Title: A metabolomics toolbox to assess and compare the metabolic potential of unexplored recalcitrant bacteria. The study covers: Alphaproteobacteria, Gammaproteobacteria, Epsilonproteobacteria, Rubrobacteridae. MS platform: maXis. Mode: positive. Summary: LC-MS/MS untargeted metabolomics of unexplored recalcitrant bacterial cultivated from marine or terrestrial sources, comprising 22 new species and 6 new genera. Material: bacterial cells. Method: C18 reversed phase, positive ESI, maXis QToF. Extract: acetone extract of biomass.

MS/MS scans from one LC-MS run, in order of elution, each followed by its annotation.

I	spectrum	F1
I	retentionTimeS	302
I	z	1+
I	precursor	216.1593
158.1180 100 "C8H16NO2+ (C3H6O lost)"
112.1123 56 "C7H14N+"
86.0965 12 "C5H12N+"
130.1228 11 "C7H16NO+ (C4H6O2 lost)"
159.1210 6
69.0699 5 "C5H9+"
113.1158 4
END
Likely formula C11H21NO3 ([M+H]+, ion C11H22NO3+). Likely class: Carboxylic acids and derivatives.
Chance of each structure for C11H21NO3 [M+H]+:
  CCC(C)C(NC(C)CC(C)=O)C(=O)O: 38%
  CC(=O)CC(C)NC(CC(C)C)C(=O)O: 3%
  something else: 59%

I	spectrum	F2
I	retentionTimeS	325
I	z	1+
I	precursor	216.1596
158.1180 100 "C8H16NO2+ (C3H6O lost)"
112.1124 47 "C7H14N+"
102.0553 14 "C4H8NO2+"
86.0965 11 "C5H12N+"
159.1215 9
130.1231 9 "C7H16NO+ (C4H6O2 lost)"
END
Likely formula C11H21NO3 ([M+H]+, ion C11H22NO3+).
Chance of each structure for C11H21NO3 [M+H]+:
  CCC(C)C(NC(C)CC(C)=O)C(=O)O: 38%
  CC(=O)CC(C)NC(CC(C)C)C(=O)O: 3%
  something else: 59%

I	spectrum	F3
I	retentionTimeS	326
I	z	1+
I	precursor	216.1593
158.1176 100 "C8H16NO2+ (C3H6O lost)"
112.1120 45 "C7H14N+"
102.0550 16 "C4H8NO2+"
86.0963 10 "C5H12N+"
159.1209 9
130.1226 8 "C7H16NO+ (C4H6O2 lost)"
END
Likely formula C11H21NO3 ([M+H]+, ion C11H22NO3+).
Chance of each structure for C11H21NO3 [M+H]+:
  CCC(C)C(NC(C)CC(C)=O)C(=O)O: 38%
  CC(=O)CC(C)NC(CC(C)C)C(=O)O: 3%
  something else: 59%

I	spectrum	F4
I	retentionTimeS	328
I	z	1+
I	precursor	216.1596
158.1177 100 "C8H16NO2+ (C3H6O lost)"
112.1121 44 "C7H14N+"
102.0551 15 "C4H8NO2+"
86.0964 9 "C5H12N+"
159.1213 9
130.1228 9 "C7H16NO+ (C4H6O2 lost)"
END
Likely formula C11H21NO3 ([M+H]+, ion C11H22NO3+). Likely class: Carboxylic acids and derivatives.
Chance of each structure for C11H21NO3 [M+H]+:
  CCC(C)C(NC(C)CC(C)=O)C(=O)O: 38%
  CC(=O)CC(C)NC(CC(C)C)C(=O)O: 3%
  something else: 59%

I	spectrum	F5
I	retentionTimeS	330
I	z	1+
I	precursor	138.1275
138.1276 100 "C9H16N+ (precursor)"
121.1012 47 "C9H13+ (NH3 lost)"
93.0697 8 "C7H9+ (C2H7N lost)"
77.0382 7
91.0541 7
79.0542 6 "C6H7+ (C3H9N lost)"
96.0816 5 "C6H10N+ (C3H6 lost)"
82.0653 5 "C5H8N+ (C4H8 lost)"
122.1035 5
97.0645 5
END
Likely formula C9H15N ([M+H]+, ion C9H16N+).

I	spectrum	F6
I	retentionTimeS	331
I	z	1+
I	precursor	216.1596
158.1177 100 "C8H16NO2+ (C3H6O lost)"
112.1122 47 "C7H14N+"
102.0551 17 "C4H8NO2+"
159.1212 10
86.0964 9 "C5H12N+"
130.1226 8 "C7H16NO+ (C4H6O2 lost)"
END
Likely formula C11H21NO3 ([M+H]+, ion C11H22NO3+).
Chance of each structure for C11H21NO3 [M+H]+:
  CCC(C)C(NC(C)CC(C)=O)C(=O)O: 38%
  CC(=O)CC(C)NC(CC(C)C)C(=O)O: 3%
  something else: 59%

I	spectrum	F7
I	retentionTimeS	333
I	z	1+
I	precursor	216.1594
158.1179 100 "C8H16NO2+ (C3H6O lost)"
112.1123 43 "C7H14N+"
102.0552 15 "C4H8NO2+"
86.0964 9 "C5H12N+"
159.1214 9
130.1228 9 "C7H16NO+ (C4H6O2 lost)"
END
Likely formula C11H21NO3 ([M+H]+, ion C11H22NO3+).
Chance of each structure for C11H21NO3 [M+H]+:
  CCC(C)C(NC(C)CC(C)=O)C(=O)O: 38%
  CC(=O)CC(C)NC(CC(C)C)C(=O)O: 3%
  something else: 59%

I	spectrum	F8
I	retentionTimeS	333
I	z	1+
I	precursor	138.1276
138.1278 100 "C9H16N+ (precursor)"
121.1014 54 "C9H13+ (NH3 lost)"
77.0386 11
93.0696 10 "C7H9+ (C2H7N lost)"
97.0652 9
122.1025 8
79.0539 8 "C6H7+ (C3H9N lost)"
91.0541 6
82.0646 5 "C5H8N+ (C4H8 lost)"
END
Ion formula C9H16N+; adduct and structure open.

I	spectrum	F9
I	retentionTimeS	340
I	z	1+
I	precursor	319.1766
319.1768 100 "C16H23N4O3+ (precursor)"
110.0713 19 "C5H8N3+"
235.1194 17 "C11H15N4O2+ (C5H8O lost)"
194.1293 8 "C10H16N3O+"
83.0602 6 "C4H7N2+"
301.1664 4 "C16H21N4O2+ (H2O lost)"
END
Best formula C16H22N4O3 as [M+H]+; not identified further.

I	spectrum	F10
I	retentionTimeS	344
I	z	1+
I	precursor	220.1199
136.0623 100 "C5H6N5+ (C5H8O lost)"
220.1201 64 "C10H14N5O+ (precursor)"
119.0359 16 "C5H3N4+"
137.0646 5
END
Likely formula C10H13N5O ([M+H]+, ion C10H14N5O+). Likely class: Imidazopyrimidines.
Chance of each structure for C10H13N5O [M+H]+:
  Zeatin, CC(=CCNc1nc[nH]c2ncnc1-2)CO: 10%
  3-(6-aminopurin-9-yl)cyclopentan-1-ol, Nc1ncnc2c1ncn2C1CCC(O)C1: 5%
  something else: 85%

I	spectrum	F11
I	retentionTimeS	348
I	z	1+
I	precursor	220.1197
136.0620 100 "C5H6N5+ (C5H8O lost)"
220.1198 65 "C10H14N5O+ (precursor)"
119.0356 18 "C5H3N4+"
137.0649 6
END
Likely formula C10H13N5O ([M+H]+, ion C10H14N5O+).
Chance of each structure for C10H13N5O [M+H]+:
  Zeatin, CC(=CCNc1nc[nH]c2ncnc1-2)CO: 10%
  3-(6-aminopurin-9-yl)cyclopentan-1-ol, Nc1ncnc2c1ncn2C1CCC(O)C1: 5%
  something else: 85%

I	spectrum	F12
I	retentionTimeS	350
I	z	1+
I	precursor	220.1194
136.0619 100 "C5H6N5+ (C5H8O lost)"
220.1195 67 "C10H14N5O+ (precursor)"
119.0353 18 "C5H3N4+"
137.0648 6
END
Ion formula C10H14N5O+; adduct and structure open.

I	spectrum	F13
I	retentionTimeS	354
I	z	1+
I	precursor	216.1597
158.1180 100 "C8H16NO2+ (C3H6O lost)"
112.1122 39 "C7H14N+"
102.0553 15 "C4H8NO2+"
130.1234 9 "C7H16NO+ (C4H6O2 lost)"
86.0963 8 "C5H12N+"
159.1214 7
END
Likely formula C11H21NO3 ([M+H]+, ion C11H22NO3+).
Chance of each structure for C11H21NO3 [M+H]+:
  CCC(C)C(NC(C)CC(C)=O)C(=O)O: 38%
  CC(=O)CC(C)NC(CC(C)C)C(=O)O: 3%
  something else: 59%

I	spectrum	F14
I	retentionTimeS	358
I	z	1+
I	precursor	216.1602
158.1180 100 "C8H16NO2+ (C3H6O lost)"
112.1125 41 "C7H14N+"
102.0552 16 "C4H8NO2+"
86.0965 10 "C5H12N+"
159.1216 8
130.1231 7 "C7H16NO+ (C4H6O2 lost)"
END
Likely formula C11H21NO3 ([M+H]+, ion C11H22NO3+).
Chance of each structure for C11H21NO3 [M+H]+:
  CCC(C)C(NC(C)CC(C)=O)C(=O)O: 38%
  CC(=O)CC(C)NC(CC(C)C)C(=O)O: 3%
  something else: 59%

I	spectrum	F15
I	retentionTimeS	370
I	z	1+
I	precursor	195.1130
195.1132 100 "C10H15N2O2+ (precursor)"
70.0651 55 "C4H8N+"
98.0601 30 "C5H8NO+ (C5H7NO lost)"
138.1283 8
END
Ion formula C10H15N2O2+; adduct and structure open.

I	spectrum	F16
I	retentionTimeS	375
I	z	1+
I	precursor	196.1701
138.1282 100 "C9H16N+ (C3H6O lost)"
196.1700 37 "C12H22NO+ (precursor)"
70.0650 16 "C4H8N+"
121.1014 15 "C9H13+ (C3H9NO lost)"
139.1315 13
178.1588 12 "C12H20N+ (H2O lost)"
98.0605 6 "C5H8NO+ (C7H14 lost)"
59.0493 5 "C3H7O+"
END
Ion formula C12H22NO+; adduct and structure open.

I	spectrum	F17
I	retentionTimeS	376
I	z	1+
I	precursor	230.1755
172.1338 100 "C9H18NO2+ (C3H6O lost)"
126.1280 33 "C8H16N+"
86.0963 18 "C5H12N+"
173.1367 12
END
Likely formula C12H23NO3 ([M+H]+, ion C12H24NO3+).
Chance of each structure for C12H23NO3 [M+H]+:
  4-methyl-2-[(2-methyl-4-oxopentan-2-yl)amino]pentanoic acid, CC(=O)CC(C)(C)NC(CC(C)C)C(=O)O: 8%
  CCC(C)C(NC(C)(C)CC(C)=O)C(=O)O (in silico): 5%
  something else: 87%

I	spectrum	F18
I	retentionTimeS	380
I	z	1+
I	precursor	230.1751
172.1332 100 "C9H18NO2+ (C3H6O lost)"
126.1278 25 "C8H16N+"
86.0963 17 "C5H12N+"
173.1368 12
132.1021 5 "C6H14NO2+ (C6H10O lost)"
END
Likely formula C12H23NO3 ([M+H]+, ion C12H24NO3+).
Chance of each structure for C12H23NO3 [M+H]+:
  4-methyl-2-[(2-methyl-4-oxopentan-2-yl)amino]pentanoic acid, CC(=O)CC(C)(C)NC(CC(C)C)C(=O)O: 8%
  CCC(C)C(NC(C)(C)CC(C)=O)C(=O)O (in silico): 5%
  something else: 87%
